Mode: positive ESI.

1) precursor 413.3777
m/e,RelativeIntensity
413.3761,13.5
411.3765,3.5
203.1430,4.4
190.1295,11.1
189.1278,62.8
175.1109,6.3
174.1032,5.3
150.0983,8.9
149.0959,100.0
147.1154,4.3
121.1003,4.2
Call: The ion is C29H49O+. Likely class: Prenol lipids. (p = 1.00). RT = 9.3 min.
Annotated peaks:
121.1003 C9H13+
149.0959 C10H13O+
175.1109 C12H15O+
189.1278 C13H17O+
203.1430 C14H19O+
413.3761 C29H49O+ (precursor)

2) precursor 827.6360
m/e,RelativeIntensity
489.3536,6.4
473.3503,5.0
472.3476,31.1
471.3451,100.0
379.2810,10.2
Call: Not annotated. RT = 9.3 min

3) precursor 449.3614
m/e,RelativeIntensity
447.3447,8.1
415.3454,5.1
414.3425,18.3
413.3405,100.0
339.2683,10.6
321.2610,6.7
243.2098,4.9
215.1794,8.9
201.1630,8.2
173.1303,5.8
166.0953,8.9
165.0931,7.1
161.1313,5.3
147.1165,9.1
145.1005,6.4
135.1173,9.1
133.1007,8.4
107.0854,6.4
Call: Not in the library, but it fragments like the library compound (CC(CCC(=O)O)C1CCC2C3CCC4C(O)C(O)CCC4(C)C3CCC12C) offset by +56.0626 = +C4H8. Likely C28H48O4, observed as [M+H]+. The scaffold is a hypothesis. RT = 9.3 min.
Annotated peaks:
107.0854 C8H11+
133.1007 C10H13+
135.1173 C10H15+
147.1165 C11H15+
201.1630 C15H21+
215.1794 C16H23+
243.2098 C18H27+
413.3405 C28H45O2+ loss of 2 H2O

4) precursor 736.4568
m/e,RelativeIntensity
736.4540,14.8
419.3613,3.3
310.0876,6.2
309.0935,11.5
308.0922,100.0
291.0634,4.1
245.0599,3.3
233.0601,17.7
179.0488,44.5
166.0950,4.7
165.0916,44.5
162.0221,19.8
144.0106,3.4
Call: C39H66N3O8S+; most likely C39H65N3O8S as [M+H]+. No structure assigned. (p = 0.90). RT = 9.6 min.
Annotated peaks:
162.0221 C5H8NO3S+
165.0916 C10H13O2+
736.4540 C39H66N3O8S+ (precursor)

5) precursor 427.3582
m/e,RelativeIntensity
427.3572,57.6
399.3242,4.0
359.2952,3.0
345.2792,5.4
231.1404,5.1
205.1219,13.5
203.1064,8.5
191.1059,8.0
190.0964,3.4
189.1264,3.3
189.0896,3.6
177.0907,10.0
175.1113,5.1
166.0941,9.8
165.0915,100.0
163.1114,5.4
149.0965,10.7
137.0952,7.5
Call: The ion is C29H47O2+. Likely class: Prenol lipids. (p = 0.94). RT = 9.7 min.
Annotated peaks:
137.0952 C9H13O+
149.0965 C10H13O+
163.1114 C11H15O+
165.0915 C10H13O2+
175.1113 C12H15O+
177.0907 C11H13O2+
191.1059 C12H15O2+
203.1064 C13H15O2+
205.1219 C13H17O2+
345.2792 C23H37O2+ loss of C6H10
399.3242 C27H43O2+ loss of C2H4
427.3572 C29H47O2+ (precursor)

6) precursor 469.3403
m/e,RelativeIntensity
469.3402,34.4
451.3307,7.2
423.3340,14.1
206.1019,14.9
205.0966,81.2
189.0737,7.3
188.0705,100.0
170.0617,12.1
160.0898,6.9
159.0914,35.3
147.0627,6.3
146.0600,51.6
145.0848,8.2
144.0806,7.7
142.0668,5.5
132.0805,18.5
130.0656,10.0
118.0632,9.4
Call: C29H45N2O3+; most likely C29H44N2O3 as [M+H]+. No structure assigned. Likely class: Carboxylic acids and derivatives. (p = 0.96). RT = 9.7 min.
Annotated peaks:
130.0656 C9H8N+
132.0805 C9H10N+
144.0806 C10H10N+
146.0600 C9H8NO+
159.0914 C10H11N2+
188.0705 C11H10NO2+
205.0966 C11H13N2O2+
451.3307 C29H43N2O2+ loss of H2O
469.3402 C29H45N2O3+ (precursor)

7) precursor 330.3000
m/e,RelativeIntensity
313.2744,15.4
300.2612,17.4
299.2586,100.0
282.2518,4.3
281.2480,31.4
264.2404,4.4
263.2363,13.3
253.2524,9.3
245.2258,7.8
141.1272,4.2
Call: C19H40NO3+; most likely C19H36O3 as [M+NH4]+. No structure assigned. Likely class: Fatty Acyls. (p = 0.97). RT = 9.8 min.
Ranked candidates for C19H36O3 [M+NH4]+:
Methyl 10-oxooctadecanoate, CCCCCCCCC(=O)CCCCCCCCC(=O)OC 26%
Methyl 12-oxooctadecanoate, CCCCCCC(=O)CCCCCCCCCCC(=O)OC 5%
Methyl 9-oxooctadecanoate, CCCCCCCCCC(=O)CCCCCCCC(=O)OC 3%
not listed 66%
Annotated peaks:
141.1272 C9H17O+ loss of C10H23NO2
245.2258 C18H29+ loss of CH11NO3
253.2524 C17H33O+ loss of C2H7NO2
263.2363 C18H31O+ loss of CH9NO2
281.2480 C18H33O2+ loss of CH7NO
299.2586 C18H35O3+ loss of CH5N
313.2744 C19H37O3+ loss of NH3

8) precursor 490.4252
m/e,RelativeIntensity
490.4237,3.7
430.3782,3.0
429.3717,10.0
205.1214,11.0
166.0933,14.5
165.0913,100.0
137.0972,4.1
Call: The ion is C31H56NO3+. Likely class: Prenol lipids. (p = 0.96). RT = 9.9 min.
Annotated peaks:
165.0913 C10H13O2+
205.1214 C13H17O2+
429.3717 C29H49O2+ loss of C2H7NO
490.4237 C31H56NO3+ (precursor)

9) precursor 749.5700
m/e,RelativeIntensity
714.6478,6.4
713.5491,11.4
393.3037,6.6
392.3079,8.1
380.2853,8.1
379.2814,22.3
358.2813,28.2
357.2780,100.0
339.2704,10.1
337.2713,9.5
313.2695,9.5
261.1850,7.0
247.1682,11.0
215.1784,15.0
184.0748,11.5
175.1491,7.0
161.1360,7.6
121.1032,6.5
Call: The ion is C48H77O6+. (p = 0.96). RT = 9.9 min.
Annotated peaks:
215.1784 C16H23+
247.1682 C16H23O2+
261.1850 C17H25O2+
357.2780 C24H37O2+
713.5491 C48H73O4+ loss of 2 H2O

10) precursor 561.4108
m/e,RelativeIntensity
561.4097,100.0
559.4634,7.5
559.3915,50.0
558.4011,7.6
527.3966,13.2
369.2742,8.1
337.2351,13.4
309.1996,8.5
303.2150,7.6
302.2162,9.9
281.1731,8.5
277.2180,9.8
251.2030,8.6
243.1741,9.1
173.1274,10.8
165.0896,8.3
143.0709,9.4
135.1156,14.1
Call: No confident match or formula. RT = 10.0 min

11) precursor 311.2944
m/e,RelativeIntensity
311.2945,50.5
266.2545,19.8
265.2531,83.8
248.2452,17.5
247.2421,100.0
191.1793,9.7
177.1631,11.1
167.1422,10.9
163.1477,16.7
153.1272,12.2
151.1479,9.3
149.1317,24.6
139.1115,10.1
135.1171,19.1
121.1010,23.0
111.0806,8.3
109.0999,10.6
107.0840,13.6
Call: C20H39O2+; most likely C20H38O2 as [M+H]+. No structure assigned. Likely class: Fatty Acyls. (p = 0.95). RT = 10.0 min.
Annotated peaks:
111.0806 C7H11O+
121.1010 C9H13+ loss of C11H26O2
135.1171 C10H15+ loss of C10H24O2
139.1115 C9H15O+ loss of C11H24O
149.1317 C11H17+ loss of C9H22O2
151.1479 C11H19+ loss of C9H20O2
153.1272 C10H17O+ loss of C10H22O
163.1477 C12H19+ loss of C8H20O2
167.1422 C11H19O+ loss of C9H20O
247.2421 C18H31+ loss of C2H8O2
265.2531 C18H33O+ loss of C2H6O
311.2945 C20H39O2+ (precursor)

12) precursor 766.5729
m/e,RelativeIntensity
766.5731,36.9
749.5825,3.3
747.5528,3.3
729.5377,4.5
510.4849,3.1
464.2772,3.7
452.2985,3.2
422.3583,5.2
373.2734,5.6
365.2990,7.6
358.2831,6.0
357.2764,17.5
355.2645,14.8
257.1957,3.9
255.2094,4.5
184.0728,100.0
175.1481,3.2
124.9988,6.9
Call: Lipid: PC O-36:5 (C44H80NO7P, [M+H]+). Only the total of carbons and double bonds is known. RT = 10.0 min.
Annotated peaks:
124.9988 C2H6O4P+
184.0728 C5H15NO4P+
255.2094 C19H27+
355.2645 C24H35O2+
373.2734 C24H37O3+
766.5731 C44H81NO7P+ (precursor)

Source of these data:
Source: Homo sapiens
Mass spectrometer: maXis
Study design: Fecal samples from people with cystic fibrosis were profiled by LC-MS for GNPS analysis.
Clinical group: cystic fibrosis
Material: feces
Dataset: CF Fecal study
